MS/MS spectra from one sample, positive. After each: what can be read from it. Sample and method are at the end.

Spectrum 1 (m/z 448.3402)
105.0703 6 C8H9+
107.0858 3 C8H11+
119.0860 5 C9H11+
121.1018 4 C9H13+
131.0857 3 C10H11+
133.1015 4 C10H13+
144.1022 10 C7H14NO2+
145.1025 4
147.1174 3 C11H15+
448.3408 100 C27H46NO4+ (precursor)
Identity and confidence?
The ion is C27H46NO4+. Confidence 1.00. RT = 12.3 min Collision energy 15.

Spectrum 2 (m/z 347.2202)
105.0706 46 C8H9+
128.0628 39 C10H8+•
131.0865 54 C10H11+
136.0547 42
145.1017 46 C11H13+
149.0960 39 C10H13O+
157.1018 35 C12H13+
173.0966 100 C12H13O+
174.1001 36
181.1003 37
Identity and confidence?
C21H31O4+; most likely C21H30O4 as [M+H]+. No structure assigned. Likely class: Steroids and steroid derivatives. Confidence 0.96. RT = 10.5 min Collision energy 15.
Possible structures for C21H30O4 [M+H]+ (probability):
0.30 Corticosterone, CC12CCC(=O)C=C1CCC1C2C(O)CC2(C)C(C(=O)CO)CCC12
0.13 CC(=O)C1CCC2C3C(=O)C=C4CC(O)CCC4(C)C3C(O)CC12C
0.07 CC(=O)C1CCC2C3=CC(=O)C4CC(O)C(O)CC4(C)C3CCC12C
0.07 21-Deoxycortisol, CC(=O)C1(O)CCC2C3CCC4=CC(=O)CCC4(C)C3C(O)CC21C
0.06 6beta,11alpha-Dihydroxyprogesterone, CC(=O)C1CCC2C3CC(O)C4=CC(=O)CCC4(C)C3C(O)CC12C
0.37 none of these

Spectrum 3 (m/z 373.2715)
105.0704 63 C8H9+
107.0856 44 C8H11+
119.0862 53 C9H11+
131.0858 45 C10H11+
133.1002 53
145.1019 51 C11H13+
159.1163 100 C12H15+
161.1333 42 C12H17+
173.1323 39 C13H17+
355.2614 71
Annotation?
The ion is C24H37O3+. Likely class: Steroids and steroid derivatives. Confidence 0.99. RT = 11.2 min Collision energy 15.
Possible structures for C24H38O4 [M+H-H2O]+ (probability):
0.07 CC(CCC(=O)O)C1CCC2C3CC(=O)C4CC(O)CCC4(C)C3CCC12C
0.03 3beta,7beta-Dihydroxychol-5-en-24-oic Acid, CC(CCC(=O)O)C1CCC2C3C(O)C=C4CC(O)CCC4(C)C3CCC12C
0.90 none of these

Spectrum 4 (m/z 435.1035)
158.0403 73
169.0772 62 C6H14N2NaS+
185.0367 88
189.9859 58
268.1042 100 C10H14N5O4+
337.1516 70
345.0141 75
354.1844 87
382.6974 61
394.2179 70
Identity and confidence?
C15H20N6NaO6S+; most likely C15H20N6O6S as [M+Na]+. No structure assigned. Likely class: 5'-deoxyribonucleosides. This ion alone may not settle the call. Confidence 0.92. RT = 4.0 min Collision energy 15.

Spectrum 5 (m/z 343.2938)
109.1005 3
240.2319 100 C15H30NO+
241.2328 5
241.2393 7
What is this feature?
The ion is C19H39N2O3+. Likely class: Carboxylic acids and derivatives. Confidence 1.00. RT = 11.6 min Collision energy 15.

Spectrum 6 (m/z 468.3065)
104.1072 21 C5H14NO+
105.0704 6 C8H9+
124.9995 13 C2H6O4P+
131.0857 5 C10H11+
166.0635 4
184.0737 100 C5H15NO4P+
234.1104 4
285.2409 6
450.2950 10
468.3072 16 C22H47NO7P+ (precursor)
Annotation?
Fragments are those of a lysophosphatidylcholine. Mass fits LPC 14:0, C22H46NO7P, as [M+H]+. The spectrum gives chain length, not branching or attachment site. RT = 12.3 min Collision energy 15.

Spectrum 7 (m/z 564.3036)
125.0001 16
146.9824 6 C2H5NaO4P+
155.0112 14
184.0732 100
341.3030 54
342.3073 12
381.2324 4
505.2296 21
506.2314 6
564.3044 7 C28H48NNaO7P+ (precursor)
Identity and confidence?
The ion is C28H48NNaO7P+. Likely class: Glycerophospholipids. Confidence 0.94. RT = 12.2 min Collision energy 15.

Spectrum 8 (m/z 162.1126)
102.0917 74 C5H12NO+ (C2H4O2 lost)
103.0393 62 C4H7O3+ (C3H9N lost)
103.0950 8
162.1120 100 C7H16NO3+ (precursor)
Best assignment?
The ion is C7H16NO3+. Likely class: Organonitrogen compounds. Confidence 1.00. RT = 0.7 min Collision energy 15.

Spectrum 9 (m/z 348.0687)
119.0347 7
136.0619 100 C5H6N5+
136.9295 3
136.9341 3
137.0654 6
169.9947 3
179.0095 3
179.0144 4
187.0325 3
220.9875 4
Best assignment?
[M+H]+ of C10H14N5O7P: adenosine 5'-monophosphate, Nc1ncnc2c1ncn2C1OC(COP(=O)(O)O)C(O)C1O, or an isomer much like it. Confidence 0.93. RT = 4.6 min Collision energy 15.
Possible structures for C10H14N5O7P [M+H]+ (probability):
0.30 adenosine 5'-monophosphate, Nc1ncnc2c1ncn2C1OC(COP(=O)(O)O)C(O)C1O
0.11 3'-AMP, Nc1ncnc2c1ncn2C1OC(CO)C(OP(=O)(O)O)C1O
0.06 2'-Adenylic acid, Nc1ncnc2c1ncn2C1OC(CO)C(O)C1OP(=O)(O)O
0.06 Nc1ncnc2c1ncn2C1OC(CO)C2OP(O)(O)(O)OC21
0.05 Nc1ncnc2c1ncn2C1(P(=O)(O)O)OC(CO)C(O)C1O
0.42 none of these

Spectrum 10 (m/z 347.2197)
105.0701 74
119.0857 41 C9H11+
121.0654 100 C8H9O+
123.0809 42 C8H11O+
131.0862 58 C10H11+
145.1014 57 C11H13+
155.0849 38 C12H11+
157.1016 41 C12H13+
169.1009 44 C13H13+
171.1160 44
Annotation?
[M+H]+ of C21H30O4. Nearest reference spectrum Corticosterone, CC12CCC(=O)C=C1CCC1C2C(O)CC2(C)C(C(=O)CO)CCC12; the fit is partial, so an isomer is as likely. Compound class: Lipids and lipid-like molecules > Steroids and steroid derivatives. RT = 11.0 min Collision energy 15.

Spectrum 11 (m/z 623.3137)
265.0067 16
283.0178 47 C6H13NaO9P+
341.3041 46 C21H41O3+
342.3099 9
443.2520 60 C21H41NaO6P+
444.2528 13
444.2625 4
461.2593 7
461.2698 5
623.3146 100 C27H53NaO12P+ (precursor)
Which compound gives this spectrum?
[M+Na]+ of LPI 18:0, C27H53O12P. Confidence 0.90. RT = 12.2 min Collision energy 15.

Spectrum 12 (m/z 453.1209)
159.0279 100 C5H4N4NaO+
160.0312 7
317.0836 13 C11H18NaO9+
453.1213 86 C16H22N4NaO10+ (precursor)
Best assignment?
C16H22N4NaO10+; most likely C16H22N4O10 as [M+Na]+. No structure assigned. Confidence 0.97. RT = 3.2 min Collision energy 15.

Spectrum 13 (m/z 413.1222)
119.0359 6 C5H3N4+
130.0505 7 C5H8NO3+
136.0622 100 C5H6N5+
137.0632 8
162.0195 2
162.0243 4
172.0426 2
200.0377 3
Identity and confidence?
C15H21N6O6S+; most likely C15H20N6O6S as [M+H]+. No structure assigned. Likely class: 5'-deoxyribonucleosides. Confidence 0.96. RT = 4.0 min Collision energy 15.
Possible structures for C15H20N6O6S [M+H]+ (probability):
0.22 CC(=O)NC(CSCC1OC(n2cnc3c(N)ncnc32)C(O)C1O)C(=O)O (in silico)
0.78 none of these

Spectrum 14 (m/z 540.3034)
104.1074 36 C5H14NO+
125.0003 8
146.9820 6 C2H5NaO4P+
184.0736 52
335.2583 5 C21H35O3+
437.2005 3
481.2310 100 C23H39NaO7P+ (C3H9N lost)
482.2351 23
524.3090 3
540.3031 14 C26H48NNaO7P+ (precursor)
Annotation?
[M+Na]+ of LPC 18:3, C26H48NO7P. Confidence 0.90. RT = 12.3 min Collision energy 15.

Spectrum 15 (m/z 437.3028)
105.0690 53 C8H9+
119.0871 49
145.1015 87 C11H13+
159.1157 61
173.1321 77 C13H17+
175.1482 42 C13H19+
185.1327 44 C14H17+
187.1483 100 C14H19+
201.1628 36
437.3046 94 C29H41O3+ (precursor)
What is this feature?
The ion is C29H41O3+. Confidence 1.00. RT = 11.5 min Collision energy 15.

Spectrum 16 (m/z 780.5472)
125.0001 8
146.9829 12 C2H5NaO4P+
184.0733 84
575.5001 15 C35H68NaO4+
597.4822 57
598.4857 25
599.4933 9
721.4755 36 C39H71NaO8P+ (C3H9N lost)
722.4807 16
780.5464 100 C42H80NNaO8P+ (precursor)
What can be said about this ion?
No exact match. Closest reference: PC 36:1 ([M+Na]+ 810.5983), shifted by -30.0470 (-C2H6). So [M+Na]+ of C42H80NO8P. The scaffold is a hypothesis. RT = 11.8 min Collision energy 15.

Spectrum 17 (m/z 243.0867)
103.0546 14 C8H7+
116.0495 15 C8H6N+
118.0657 14 C8H8N+
130.0648 11 C9H8N+
145.0759 21 C9H9N2+ (C3H2N2O2 lost)
170.0715 37 C10H8N3+ (C2H3NO2 lost)
172.0867 65 C10H10N3+ (C2HNO2 lost)
198.0660 100 C11H8N3O+ (CH3NO lost)
199.0690 13
243.0874 28 C12H11N4O2+ (precursor)
Annotation?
Neutral formula C12H10N4O2 ([M+H]+); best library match lumichrome, SMILES Cc1cc2nc3[nH]c(=O)[nH]c(=O)c3nc2cc1C. Stereochemistry is not determined. Belongs to Organoheterocyclic compounds > Pteridines and derivatives. RT = 9.6 min Collision energy 15.

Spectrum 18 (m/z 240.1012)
115.0549 5 C9H7+
128.0620 6 C10H8+•
129.0688 5
157.0648 10 C11H9O+ (C4H5NO lost)
167.0731 6 C12H9N+•
168.0820 5
196.1117 10 C14H14N+ (CO2 lost)
212.0708 6 C13H10NO2+ (C2H4 lost)
212.1067 9 C14H14NO+ (CO lost)
240.1018 100 C15H14NO2+ (precursor)
Identity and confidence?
Best ion formula, uncertain: C15H14NO2+. Confidence 0.54. RT = 3.6 min Collision energy 15.
Possible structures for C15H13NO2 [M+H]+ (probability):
0.06 4-(6,7-dihydro-5H-cyclopenta[b]pyridin-3-yl)benzoic acid, O=C(O)c1ccc(-c2cnc3c(c2)CCC3)cc1
0.05 5-(2,3-dihydro-1H-inden-5-yl)pyridine-3-carboxylic acid, O=C(O)c1cncc(-c2ccc3c(c2)CCC3)c1
0.89 none of these

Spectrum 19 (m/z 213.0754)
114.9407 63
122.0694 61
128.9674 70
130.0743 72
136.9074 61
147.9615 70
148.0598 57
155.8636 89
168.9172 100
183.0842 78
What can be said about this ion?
No confident match or formula. RT = 3.9 min Collision energy 15.

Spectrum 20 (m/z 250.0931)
119.0351 23 C5H3N4+
132.9035 3
136.0619 100 C5H6N5+
137.0477 3
137.0648 10
149.9073 3
162.0802 3
167.9188 3
205.0835 2
213.0801 3
Best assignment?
The ion is C10H12N5O3+. This ion alone may not settle the call. Confidence 0.94. RT = 3.8 min Collision energy 15.

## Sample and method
Acquired on: Waters SYNAPT G2-S
